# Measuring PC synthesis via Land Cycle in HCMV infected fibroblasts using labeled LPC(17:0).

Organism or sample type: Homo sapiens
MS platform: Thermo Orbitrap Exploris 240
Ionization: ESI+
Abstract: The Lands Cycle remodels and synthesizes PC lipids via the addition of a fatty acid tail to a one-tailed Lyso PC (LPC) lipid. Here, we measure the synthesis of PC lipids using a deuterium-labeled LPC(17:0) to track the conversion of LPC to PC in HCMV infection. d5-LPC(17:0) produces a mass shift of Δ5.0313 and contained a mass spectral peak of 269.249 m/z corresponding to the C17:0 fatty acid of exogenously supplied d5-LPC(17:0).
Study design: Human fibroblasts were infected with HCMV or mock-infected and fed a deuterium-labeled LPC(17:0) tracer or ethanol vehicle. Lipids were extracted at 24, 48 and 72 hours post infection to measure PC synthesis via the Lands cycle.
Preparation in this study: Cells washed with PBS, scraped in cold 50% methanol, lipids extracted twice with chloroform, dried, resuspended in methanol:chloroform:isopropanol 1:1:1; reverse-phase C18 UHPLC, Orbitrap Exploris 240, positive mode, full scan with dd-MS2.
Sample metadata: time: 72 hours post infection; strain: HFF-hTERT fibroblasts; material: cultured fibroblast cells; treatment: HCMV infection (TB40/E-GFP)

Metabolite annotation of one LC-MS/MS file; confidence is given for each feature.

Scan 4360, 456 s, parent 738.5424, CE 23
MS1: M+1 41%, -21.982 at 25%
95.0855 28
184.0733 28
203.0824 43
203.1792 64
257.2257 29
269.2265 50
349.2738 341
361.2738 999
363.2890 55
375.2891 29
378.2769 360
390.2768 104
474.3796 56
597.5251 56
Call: Peaks explained: 378.2769 C19H41NO4P+, 361.2738 C23H37O3+, 349.2738 C22H37O3+. Tentative composition C42H77NO7P+.

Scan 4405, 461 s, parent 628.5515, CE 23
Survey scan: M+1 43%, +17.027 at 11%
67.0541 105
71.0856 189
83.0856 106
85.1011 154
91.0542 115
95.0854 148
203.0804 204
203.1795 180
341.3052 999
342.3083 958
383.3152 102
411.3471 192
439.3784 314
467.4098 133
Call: Assigned ions: 439.3784 C27H51O4+, 411.3471 C25H47O4+, 341.3052 C21H41O3+. Level 3: TG 34:0 | C37H70O6 | [M+NH4]+.

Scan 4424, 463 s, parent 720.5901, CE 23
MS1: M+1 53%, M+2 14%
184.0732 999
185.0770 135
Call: Level 3: PC O-32:0 | C40H82NO7P | [M+H]+.

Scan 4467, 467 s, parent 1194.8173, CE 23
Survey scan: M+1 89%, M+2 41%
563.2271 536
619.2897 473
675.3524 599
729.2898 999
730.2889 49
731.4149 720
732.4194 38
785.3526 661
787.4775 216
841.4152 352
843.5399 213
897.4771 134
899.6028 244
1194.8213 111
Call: Main product ions: 899.6028 C56H83O9+, 841.4152 C49H61O12+, 785.3526 C45H53O12+, 731.4149 C44H59O9+, 729.2898 C41H45O12+, 675.3524 C40H51O9+. [M+NH4]+ of C73H108O12: Antioxidant 1010, CC(C)(C)c1cc(CCC(=O)OCC(COC(=O)CCc2cc(C(C)(C)C)c(O)c(C(C)(C)C)c2)(COC(=O)CCc2cc(C(C)(C)C)c(O)c(C(C)(C)C)c2)COC(=O)CCc2cc(C(C)(C)C)c(O)c(C(C)(C)C)c2)cc(C(C)(C)C)c1O. Confidence 0.93.

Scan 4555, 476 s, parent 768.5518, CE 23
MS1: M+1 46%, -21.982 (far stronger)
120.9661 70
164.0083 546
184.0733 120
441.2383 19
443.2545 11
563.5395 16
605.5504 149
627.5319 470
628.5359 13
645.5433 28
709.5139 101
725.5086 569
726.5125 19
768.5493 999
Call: Ion formula C41H80NNaO8P+; adduct and structure open. Class: Glycerophospholipids. Confidence 0.97.

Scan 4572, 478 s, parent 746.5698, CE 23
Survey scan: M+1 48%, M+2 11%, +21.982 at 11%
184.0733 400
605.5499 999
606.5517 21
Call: Peaks explained: 605.5499 C39H73O4+, 184.0733 C5H15NO4P+. Ion formula C41H81NO8P+; adduct and structure open. Class: Glycerophospholipids. Confidence 1.00.

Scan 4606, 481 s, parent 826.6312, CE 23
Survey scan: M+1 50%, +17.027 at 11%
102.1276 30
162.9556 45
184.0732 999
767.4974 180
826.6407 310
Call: Ion formula C47H89NO8P+; adduct and structure open. Class: Glycerophospholipids. Confidence 0.91.

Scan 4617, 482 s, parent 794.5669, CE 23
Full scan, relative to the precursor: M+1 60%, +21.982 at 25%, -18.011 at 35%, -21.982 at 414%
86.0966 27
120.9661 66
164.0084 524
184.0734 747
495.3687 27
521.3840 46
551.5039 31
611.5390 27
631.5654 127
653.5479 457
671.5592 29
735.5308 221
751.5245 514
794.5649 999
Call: Ion formula C43H82NNaO8P+; adduct and structure open. Class: Glycerophospholipids. Another ion of the same compound would help confirm this. Confidence 0.98.

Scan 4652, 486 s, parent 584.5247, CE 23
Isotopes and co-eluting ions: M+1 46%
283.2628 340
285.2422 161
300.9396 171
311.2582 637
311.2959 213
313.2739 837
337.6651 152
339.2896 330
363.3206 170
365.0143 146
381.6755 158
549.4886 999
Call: Fragments: 549.4886 C35H65O4+, 339.2896 C21H39O3+, 313.2739 C19H37O3+, 311.2582 C19H35O3+, 285.2422 C17H33O3+, 283.2628 C18H35O2+. DG 32:1, C35H66O5, [M+NH4]+; diacylglycerol by its class-specific fragments. Sum composition; the individual chains are not resolved.

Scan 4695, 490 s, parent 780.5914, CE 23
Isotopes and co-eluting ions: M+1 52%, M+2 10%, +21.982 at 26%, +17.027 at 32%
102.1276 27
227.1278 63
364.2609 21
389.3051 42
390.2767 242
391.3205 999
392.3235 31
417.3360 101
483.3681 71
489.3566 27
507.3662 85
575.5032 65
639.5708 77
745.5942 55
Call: Fragments: 639.5708 C43H75O3+, 575.5032 C37H67O4+, 417.3360 C27H45O3+, 391.3205 C25H43O3+, 390.2767 C20H41NO4P+, 227.1278 C12H19O4+. C45H83NO7P+; most likely C45H82NO7P as [M+H]+. No structure assigned. Class: Glycerophospholipids. Confidence 0.95.

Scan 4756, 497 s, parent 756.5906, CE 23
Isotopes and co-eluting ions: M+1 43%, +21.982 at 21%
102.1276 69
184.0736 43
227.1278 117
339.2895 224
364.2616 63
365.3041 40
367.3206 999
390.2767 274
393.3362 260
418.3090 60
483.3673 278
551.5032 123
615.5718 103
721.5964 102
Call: Assigned ions: 551.5032 C35H67O4+, 393.3362 C25H45O3+, 390.2767 C20H41NO4P+, 367.3206 C23H43O3+, 339.2895 C21H39O3+, 227.1278 C12H19O4+. C43H83NO7P+; most likely C43H82NO7P as [M+H]+. No structure assigned. Class: Glycerophospholipids. Confidence 0.96.

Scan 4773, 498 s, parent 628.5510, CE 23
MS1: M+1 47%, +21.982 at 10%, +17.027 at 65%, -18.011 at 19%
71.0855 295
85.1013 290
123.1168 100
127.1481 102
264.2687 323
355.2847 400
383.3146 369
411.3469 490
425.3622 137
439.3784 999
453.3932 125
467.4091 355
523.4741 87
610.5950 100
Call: Fragment formulas: 439.3784 C27H51O4+, 411.3469 C25H47O4+, 383.3146 C23H43O4+, 355.2847 C21H39O4+. Ion formula C37H74NO6+; adduct and structure open. Class: Glycerolipids. Confidence 1.00.

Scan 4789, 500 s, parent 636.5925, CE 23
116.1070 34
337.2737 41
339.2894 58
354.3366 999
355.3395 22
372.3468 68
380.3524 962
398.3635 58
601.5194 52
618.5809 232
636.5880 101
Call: Fragments: 618.5809 C40H76NO3+, 398.3635 C24H48NO3+, 380.3524 C24H46NO2+, 372.3468 C22H46NO3+, 354.3366 C22H44NO2+, 339.2894 C21H39O3+. C40H78NO4+; most likely C40H77NO4 as [M+H]+. No structure assigned. Class: Fatty Acyls. Confidence 0.97.

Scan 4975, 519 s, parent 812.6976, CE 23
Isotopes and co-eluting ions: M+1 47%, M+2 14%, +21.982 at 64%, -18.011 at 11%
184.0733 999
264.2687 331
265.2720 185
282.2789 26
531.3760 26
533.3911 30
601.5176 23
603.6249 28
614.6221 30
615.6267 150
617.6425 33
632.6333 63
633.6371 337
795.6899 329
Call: Assigned ions: 632.6333 C42H82NO2+, 264.2687 C18H34N+. Head-group and chain ions give hexosylceramide: HexCer 18:1;O2/24:0, C48H93NO8, [M+H]+. Double-bond positions are not determined.

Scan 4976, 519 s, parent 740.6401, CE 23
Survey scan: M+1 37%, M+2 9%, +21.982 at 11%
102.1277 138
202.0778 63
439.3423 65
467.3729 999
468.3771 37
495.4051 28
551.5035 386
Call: Assigned ions: 551.5035 C35H67O4+, 467.3729 C28H51O5+, 439.3423 C26H47O5+. Ion formula C44H86NO7+; adduct and structure open. Class: Glycerolipids. Confidence 1.00.

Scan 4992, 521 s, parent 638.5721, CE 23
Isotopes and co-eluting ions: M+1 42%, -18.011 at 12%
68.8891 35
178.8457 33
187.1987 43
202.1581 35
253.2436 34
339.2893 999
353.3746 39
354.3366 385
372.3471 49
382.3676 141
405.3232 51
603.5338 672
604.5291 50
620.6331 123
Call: Main product ions: 603.5338 C39H71O4+, 354.3366 C22H44NO2+, 339.2893 C21H39O3+. Ion formula C39H76NO5+; adduct and structure open. Class: Glycerolipids. Confidence 0.98.

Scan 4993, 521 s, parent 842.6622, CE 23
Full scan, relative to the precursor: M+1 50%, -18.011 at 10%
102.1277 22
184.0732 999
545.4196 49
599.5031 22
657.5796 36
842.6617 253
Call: Fragments are those of a phosphatidylcholine. Mass fits PC 40:2, C48H92NO8P, as [M+H]+.

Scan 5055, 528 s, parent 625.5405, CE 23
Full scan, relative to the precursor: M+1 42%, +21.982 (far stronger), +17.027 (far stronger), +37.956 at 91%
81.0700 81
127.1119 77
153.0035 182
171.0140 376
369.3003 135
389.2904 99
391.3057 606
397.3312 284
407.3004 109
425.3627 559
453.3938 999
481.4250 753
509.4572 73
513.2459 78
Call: Tentative composition C38H73O6+.

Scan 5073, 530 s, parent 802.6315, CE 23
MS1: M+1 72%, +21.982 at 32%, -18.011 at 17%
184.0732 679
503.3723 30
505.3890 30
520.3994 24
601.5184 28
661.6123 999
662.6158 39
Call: Assigned ions: 661.6123 C43H81O4+, 184.0732 C5H15NO4P+. Ion formula C45H89NO8P+; adduct and structure open. Class: Glycerophospholipids. Confidence 0.99.

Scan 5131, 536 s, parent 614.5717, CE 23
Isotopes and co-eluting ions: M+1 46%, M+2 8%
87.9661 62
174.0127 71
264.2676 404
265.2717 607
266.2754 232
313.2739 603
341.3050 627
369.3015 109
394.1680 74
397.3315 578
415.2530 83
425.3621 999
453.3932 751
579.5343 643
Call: Fragments: 579.5343 C37H71O4+, 341.3050 C21H41O3+. Fragments are those of a diacylglycerol. Mass fits DG 16:0_18:0, C37H72O5, as [M+NH4]+.

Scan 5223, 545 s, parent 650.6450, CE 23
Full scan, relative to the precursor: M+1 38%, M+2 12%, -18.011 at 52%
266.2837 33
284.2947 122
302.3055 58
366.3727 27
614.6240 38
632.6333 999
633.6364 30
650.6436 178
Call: Fragments: 632.6333 C42H82NO2+, 302.3055 C18H40NO2+, 284.2947 C18H38NO+. Ion formula C42H84NO3+; adduct and structure open. Class: Sphingolipids. Confidence 1.00.

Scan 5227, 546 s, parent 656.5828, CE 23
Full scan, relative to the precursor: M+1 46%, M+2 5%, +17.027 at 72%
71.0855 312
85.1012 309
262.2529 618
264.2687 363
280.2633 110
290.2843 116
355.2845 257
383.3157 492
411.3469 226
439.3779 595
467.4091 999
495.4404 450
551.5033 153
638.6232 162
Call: Fragments: 495.4404 C31H59O4+, 467.4091 C29H55O4+, 439.3779 C27H51O4+, 383.3157 C23H43O4+, 264.2687 C18H34N+, 262.2529 C18H32N+. Ion formula C39H78NO6+; adduct and structure open. Class: Glycerolipids. Confidence 1.00.

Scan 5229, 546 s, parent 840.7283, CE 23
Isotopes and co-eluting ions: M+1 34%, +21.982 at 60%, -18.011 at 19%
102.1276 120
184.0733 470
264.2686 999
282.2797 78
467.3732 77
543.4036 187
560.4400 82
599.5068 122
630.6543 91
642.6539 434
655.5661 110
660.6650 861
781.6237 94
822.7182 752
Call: Main product ions: 660.6650 C44H86NO2+, 264.2686 C18H34N+. Fragments are those of a hexosylceramide. Mass fits HexCer 18:1;O2/26:0, C50H97NO8, as [M+H]+.

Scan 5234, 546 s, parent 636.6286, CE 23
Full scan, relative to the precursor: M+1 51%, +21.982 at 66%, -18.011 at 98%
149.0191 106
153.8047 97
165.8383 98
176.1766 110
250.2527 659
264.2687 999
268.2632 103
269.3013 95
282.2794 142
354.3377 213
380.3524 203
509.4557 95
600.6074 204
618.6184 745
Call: Peaks explained: 618.6184 C41H80NO2+, 600.6074 C41H78NO+, 264.2687 C18H34N+, 250.2527 C17H32N+. [M+H]+ of Cer 41:1;O2, C41H81NO3 (rule-based lipid annotation).

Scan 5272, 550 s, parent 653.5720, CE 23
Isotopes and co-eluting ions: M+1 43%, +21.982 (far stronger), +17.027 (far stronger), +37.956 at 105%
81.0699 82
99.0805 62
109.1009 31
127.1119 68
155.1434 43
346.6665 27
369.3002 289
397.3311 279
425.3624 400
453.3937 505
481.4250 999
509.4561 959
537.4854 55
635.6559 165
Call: Peaks explained: 509.4561 C32H61O4+, 481.4250 C30H57O4+, 453.3937 C28H53O4+, 425.3624 C26H49O4+. Tentative composition C40H77O6+.

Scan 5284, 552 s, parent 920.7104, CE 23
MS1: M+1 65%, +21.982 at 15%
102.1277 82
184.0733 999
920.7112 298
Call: Fragment formulas: 184.0733 C5H15NO4P+, 102.1277 C6H16N+. PC 46:5, C54H98NO8P, [M+H]+; phosphatidylcholine by its class-specific fragments.

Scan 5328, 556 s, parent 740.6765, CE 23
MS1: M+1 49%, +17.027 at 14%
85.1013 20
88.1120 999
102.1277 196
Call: Ion formula C45H90NO6+; adduct and structure open. Confidence 0.90.

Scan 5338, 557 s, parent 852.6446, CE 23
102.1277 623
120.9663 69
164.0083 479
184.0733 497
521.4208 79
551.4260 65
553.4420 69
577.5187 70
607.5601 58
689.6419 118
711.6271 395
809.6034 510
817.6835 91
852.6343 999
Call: Fragment formulas: 809.6034 C45H87NaO8P+, 164.0083 C2H8NNaO4P+, 102.1277 C6H16N+. Ion formula C47H92NNaO8P+; adduct and structure open. Class: Glycerophospholipids. Confidence 0.90.

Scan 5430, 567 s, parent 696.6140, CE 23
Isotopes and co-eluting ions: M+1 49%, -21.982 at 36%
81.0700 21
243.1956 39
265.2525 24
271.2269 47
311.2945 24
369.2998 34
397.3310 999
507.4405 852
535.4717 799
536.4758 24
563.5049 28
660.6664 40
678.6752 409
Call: Fragment formulas: 535.4717 C34H63O4+, 507.4405 C32H59O4+, 397.3310 C24H45O4+, 271.2269 C16H31O3+. C42H82NO6+; most likely C42H78O6 as [M+NH4]+. No structure assigned. Class: Glycerolipids. Confidence 0.99.

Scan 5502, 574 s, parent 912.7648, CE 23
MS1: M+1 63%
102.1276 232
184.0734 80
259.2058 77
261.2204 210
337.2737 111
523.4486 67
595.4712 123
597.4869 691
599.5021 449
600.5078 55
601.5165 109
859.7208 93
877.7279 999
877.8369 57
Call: Fragments: 877.7279 C57H97O6+, 599.5021 C39H67O4+, 597.4869 C39H65O4+, 261.2204 C18H29O+. Ion formula C57H102NO7+; adduct and structure open. Class: Glycerolipids. Confidence 0.98.

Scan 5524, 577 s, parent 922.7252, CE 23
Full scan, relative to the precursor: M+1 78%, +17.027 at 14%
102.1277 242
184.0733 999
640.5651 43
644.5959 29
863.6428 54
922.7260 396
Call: Assigned ions: 640.5651 C42H74NO3+, 184.0733 C5H15NO4P+, 102.1277 C6H16N+. phosphatidylcholine; PC 46:4; C54H100NO8P; [M+H]+.

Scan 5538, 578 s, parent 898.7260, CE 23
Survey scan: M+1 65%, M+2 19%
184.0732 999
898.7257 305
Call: C52H101NO8P+; most likely C52H100NO8P as [M+H]+. No structure assigned. Class: Glycerophospholipids. Confidence 0.97.

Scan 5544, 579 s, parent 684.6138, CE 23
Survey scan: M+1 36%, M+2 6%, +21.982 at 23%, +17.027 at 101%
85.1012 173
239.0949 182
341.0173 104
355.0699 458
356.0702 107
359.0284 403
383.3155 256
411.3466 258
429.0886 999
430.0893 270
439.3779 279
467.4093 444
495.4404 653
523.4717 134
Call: Peaks explained: 495.4404 C31H59O4+, 467.4093 C29H55O4+, 439.3779 C27H51O4+. triacylglycerol; TG 38:0; C41H78O6; [M+NH4]+. Sum composition; the individual chains are not resolved.
